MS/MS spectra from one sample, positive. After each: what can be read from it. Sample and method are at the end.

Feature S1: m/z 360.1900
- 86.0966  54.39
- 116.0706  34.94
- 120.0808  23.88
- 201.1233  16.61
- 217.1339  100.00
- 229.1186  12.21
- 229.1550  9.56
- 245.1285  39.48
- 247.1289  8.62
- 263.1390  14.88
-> The ion is C14H26N5O6+. May be an in-source fragment. Estimated probability 0.94. Elutes at 2.2 min.

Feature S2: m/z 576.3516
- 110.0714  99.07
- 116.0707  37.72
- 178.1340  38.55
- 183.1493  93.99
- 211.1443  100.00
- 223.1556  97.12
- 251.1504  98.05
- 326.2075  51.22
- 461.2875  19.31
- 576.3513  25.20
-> C28H46N7O6+; most likely C28H45N7O6 as [M+H]+. No structure assigned. Estimated probability 1.00. Elutes at 2.2 min.
Chance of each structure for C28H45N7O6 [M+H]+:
  CC(C)CC(NC(=O)C1CCCN1C(=O)C(CC(C)C)NC(=O)C(N)Cc1cnc[nH]1)C(=O)N1CCCC1C(=O)O, p=30%
  CC(C)CC(N)C(=O)NC(Cc1cnc[nH]1)C(=O)N1CCCC1C(=O)NC(CC(C)C)C(=O)N1CCCC1C(=O)O (in silico), p=4%
  something else, p=66%

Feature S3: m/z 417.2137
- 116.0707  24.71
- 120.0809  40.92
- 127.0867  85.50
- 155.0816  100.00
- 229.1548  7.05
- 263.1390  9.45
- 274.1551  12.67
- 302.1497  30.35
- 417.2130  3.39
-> C21H29N4O5+; most likely C21H28N4O5 as [M+H]+. No structure assigned. Class: Polypeptides. Estimated probability 0.99. Elutes at 2.2 min.
Chance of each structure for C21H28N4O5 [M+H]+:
  NCC(=O)N1CCCC1C(=O)NC(Cc1ccccc1)C(=O)N1CCCC1C(=O)O (in silico), p=21%
  something else, p=79%

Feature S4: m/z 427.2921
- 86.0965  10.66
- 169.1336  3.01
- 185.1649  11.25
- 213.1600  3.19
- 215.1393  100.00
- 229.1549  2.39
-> C21H39N4O5+; most likely C21H38N4O5 as [M+H]+. No structure assigned. Class: Polypeptides. Estimated probability 1.00. Elutes at 2.3 min.
Chance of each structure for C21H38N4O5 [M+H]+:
  CC(C)CC(NC(=O)C(N)C(C)C)C(=O)N1CCCC1C(=O)NC(C(=O)O)C(C)C, p=30%
  CCC(C)C(NC(=O)C(N)C(C)C)C(=O)N1CCCC1C(=O)NC(C(=O)O)C(C)C (in silico), p=6%
  CC(C)CC(N)C(=O)NC(C(=O)N1CCCC1C(=O)NC(C(=O)O)C(C)C)C(C)C (in silico), p=3%
  CCC(C)C(N)C(=O)NC(C(=O)N1CCCC1C(=O)NC(C(=O)O)C(C)C)C(C)C (in silico), p=3%
  something else, p=58%

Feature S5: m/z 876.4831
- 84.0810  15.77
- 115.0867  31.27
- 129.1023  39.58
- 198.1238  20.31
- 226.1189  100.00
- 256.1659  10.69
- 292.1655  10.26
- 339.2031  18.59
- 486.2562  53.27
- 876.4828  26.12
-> C41H66N9O12+; most likely C41H65N9O12 as [M+H]+. No structure assigned. Class: Carboxylic acids and derivatives. Estimated probability 0.95. Elutes at 2.3 min.

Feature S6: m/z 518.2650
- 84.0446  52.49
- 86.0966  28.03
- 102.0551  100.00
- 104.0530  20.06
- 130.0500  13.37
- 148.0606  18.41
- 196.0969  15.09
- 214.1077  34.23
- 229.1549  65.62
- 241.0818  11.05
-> C22H40N5O7S+; most likely C22H39N5O7S as [M+H]+. No structure assigned. Estimated probability 0.94. Elutes at 2.3 min.

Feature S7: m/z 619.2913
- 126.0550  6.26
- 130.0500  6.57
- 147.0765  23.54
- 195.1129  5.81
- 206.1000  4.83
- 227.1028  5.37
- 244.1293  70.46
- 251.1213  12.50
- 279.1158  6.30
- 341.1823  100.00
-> C29H43N6O7S+; most likely C29H42N6O7S as [M+H]+. No structure assigned. Class: Polypeptides. Estimated probability 0.98. Elutes at 2.3 min.
Chance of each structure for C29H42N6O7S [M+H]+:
  CSCCC(N)C(=O)NC(Cc1ccccc1)C(=O)N1CCCC1C(=O)N1CCCC1C(=O)NC(CCC(N)=O)C(=O)O (in silico), p=22%
  something else, p=78%

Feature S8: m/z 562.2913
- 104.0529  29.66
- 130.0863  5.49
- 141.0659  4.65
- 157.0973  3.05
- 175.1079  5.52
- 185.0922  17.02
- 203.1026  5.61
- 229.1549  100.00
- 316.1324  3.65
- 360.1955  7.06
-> C24H44N5O8S+; most likely C24H43N5O8S as [M+H]+. No structure assigned. Estimated probability 0.92. Elutes at 2.3 min.
Chance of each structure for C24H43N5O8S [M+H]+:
  CSCCC(NC(=O)C(NC(=O)C(N)C(C)O)C(C)O)C(=O)N1CCCC1C(=O)NC(CC(C)C)C(=O)O (in silico), p=7%
  CCC(C)C(NC(=O)C1CCCN1C(=O)C(CCSC)NC(=O)C(NC(=O)C(N)C(C)O)C(C)O)C(=O)O (in silico), p=5%
  something else, p=88%

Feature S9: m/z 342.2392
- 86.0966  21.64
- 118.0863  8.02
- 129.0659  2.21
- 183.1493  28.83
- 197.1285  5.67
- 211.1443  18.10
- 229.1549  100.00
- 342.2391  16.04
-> [M+H]+, C17H31N3O4, C(C)(CC)C(NC(=O)C1CCCN1C(=O)C(N)C(C)CC)C(=O)O, diprotin A [level 2] Isomers are not excluded. Belongs to Organic acids and derivatives / Carboxylic acids and derivatives. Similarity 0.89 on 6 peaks. Elutes at 2.3 min.

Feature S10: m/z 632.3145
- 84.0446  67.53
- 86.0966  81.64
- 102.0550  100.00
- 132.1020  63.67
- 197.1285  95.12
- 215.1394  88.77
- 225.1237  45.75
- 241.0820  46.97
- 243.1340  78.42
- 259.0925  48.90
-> C27H46N5O12+; most likely C27H45N5O12 as [M+H]+. No structure assigned. Class: Carboxylic acids and derivatives. Estimated probability 0.99. Elutes at 2.3 min.

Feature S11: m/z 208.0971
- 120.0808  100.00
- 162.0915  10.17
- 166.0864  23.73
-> [M+H]+, C11H13NO3, CC(=O)NC(Cc1ccccc1)C(=O)O, N-acetylphenylalanine [level 2] A positional isomer or stereoisomer could give the same spectrum. Elutes at 2.3 min.

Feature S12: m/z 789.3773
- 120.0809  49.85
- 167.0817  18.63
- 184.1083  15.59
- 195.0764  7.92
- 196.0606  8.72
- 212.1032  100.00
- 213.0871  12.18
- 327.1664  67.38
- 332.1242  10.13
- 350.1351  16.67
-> C36H53N8O12+; most likely C36H52N8O12 as [M+H]+. No structure assigned. Class: Polypeptides. Estimated probability 0.98. Elutes at 2.3 min.

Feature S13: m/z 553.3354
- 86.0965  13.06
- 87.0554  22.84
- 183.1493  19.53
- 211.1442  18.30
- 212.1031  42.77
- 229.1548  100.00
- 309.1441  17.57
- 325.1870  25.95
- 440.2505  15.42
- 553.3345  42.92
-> C26H45N6O7+; most likely C26H44N6O7 as [M+H]+. No structure assigned. Estimated probability 0.98. Elutes at 2.3 min.

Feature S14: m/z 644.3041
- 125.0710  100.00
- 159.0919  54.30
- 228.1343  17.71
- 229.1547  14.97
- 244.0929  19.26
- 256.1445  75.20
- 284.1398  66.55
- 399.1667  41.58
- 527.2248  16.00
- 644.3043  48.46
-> C30H42N7O9+; most likely C30H41N7O9 as [M+H]+. No structure assigned. Class: Polypeptides. Estimated probability 0.99. Elutes at 2.3 min.
Chance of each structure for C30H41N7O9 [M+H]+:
  CC(C)C(NC(=O)C(CCC(N)=O)NC(=O)C(CC(=O)O)NC(=O)C(Cc1c[nH]c2ccccc12)NC(=O)C1CCCN1)C(=O)O (in silico), p=20%
  something else, p=80%

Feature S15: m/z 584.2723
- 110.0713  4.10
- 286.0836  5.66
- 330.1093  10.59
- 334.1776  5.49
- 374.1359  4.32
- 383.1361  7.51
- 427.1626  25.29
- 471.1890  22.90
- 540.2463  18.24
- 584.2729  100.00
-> C24H43N5NaO8S+; most likely C24H43N5O8S as [M+Na]+. No structure assigned. Estimated probability 0.97. Elutes at 2.3 min.

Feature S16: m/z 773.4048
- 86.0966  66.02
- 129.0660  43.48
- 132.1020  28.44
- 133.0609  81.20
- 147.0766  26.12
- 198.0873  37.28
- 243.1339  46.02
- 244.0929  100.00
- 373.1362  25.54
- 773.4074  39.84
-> C33H57N8O13+; most likely C33H56N8O13 as [M+H]+. No structure assigned. Estimated probability 0.94. Elutes at 2.3 min.

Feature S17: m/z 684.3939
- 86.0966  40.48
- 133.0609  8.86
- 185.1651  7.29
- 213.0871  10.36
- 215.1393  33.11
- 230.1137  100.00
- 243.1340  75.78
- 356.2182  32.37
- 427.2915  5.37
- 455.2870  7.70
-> C31H54N7O10+; most likely C31H53N7O10 as [M+H]+. No structure assigned. Estimated probability 0.97. Elutes at 2.4 min.

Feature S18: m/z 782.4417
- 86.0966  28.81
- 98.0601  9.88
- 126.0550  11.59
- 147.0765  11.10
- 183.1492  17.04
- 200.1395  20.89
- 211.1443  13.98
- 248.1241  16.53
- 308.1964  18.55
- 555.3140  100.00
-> C35H60N9O11+; most likely C35H59N9O11 as [M+H]+. No structure assigned. Class: Polypeptides. Estimated probability 0.98. Elutes at 2.4 min.
Chance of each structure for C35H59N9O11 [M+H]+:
  CCC(C)C(NC(=O)C(N)CC(N)=O)C(=O)N1CCCC1C(=O)N1CCCC1C(=O)NC(CC(C)C)C(=O)NC(C(=O)NC(CCC(N)=O)C(=O)O)C(C)O, p=43%
  something else, p=57%

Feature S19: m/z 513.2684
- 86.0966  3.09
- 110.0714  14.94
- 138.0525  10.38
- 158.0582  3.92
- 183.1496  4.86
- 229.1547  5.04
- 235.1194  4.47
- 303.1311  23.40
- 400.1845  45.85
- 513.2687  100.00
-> C25H38N4NaO6+; most likely C25H38N4O6 as [M+Na]+. No structure assigned. Class: Carboxylic acids and derivatives. Estimated probability 0.96. Elutes at 2.4 min.
Chance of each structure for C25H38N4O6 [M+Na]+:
  tyrosyl-l-valyl-l-prolyl-l-leucine, CC(C)CC(NC(=O)C1CCCN1C(=O)C(NC(=O)C(N)Cc1ccc(O)cc1)C(C)C)C(=O)O, p=20%
  CCC(C)C(NC(=O)C1CCCN1C(=O)C(NC(=O)C(N)Cc1ccc(O)cc1)C(C)C)C(=O)O (in silico), p=3%
  something else, p=77%

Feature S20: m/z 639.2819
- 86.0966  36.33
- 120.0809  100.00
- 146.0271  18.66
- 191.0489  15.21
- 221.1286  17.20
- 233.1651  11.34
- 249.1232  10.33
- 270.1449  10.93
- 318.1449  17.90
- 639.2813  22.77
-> C28H43N6O9S+; most likely C28H42N6O9S as [M+H]+. No structure assigned. Class: Carboxylic acids and derivatives. Estimated probability 0.96. Elutes at 2.4 min.

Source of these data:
Source: Bacillus cereus
MS platform: Q Exactive
Preparation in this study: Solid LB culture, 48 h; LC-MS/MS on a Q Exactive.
Medium: LB agar
Strain: AH187
Time: 48 h
Genotype: tasA mutant
Dataset: Baccereus
Keywords: Bacillus cereus mutants
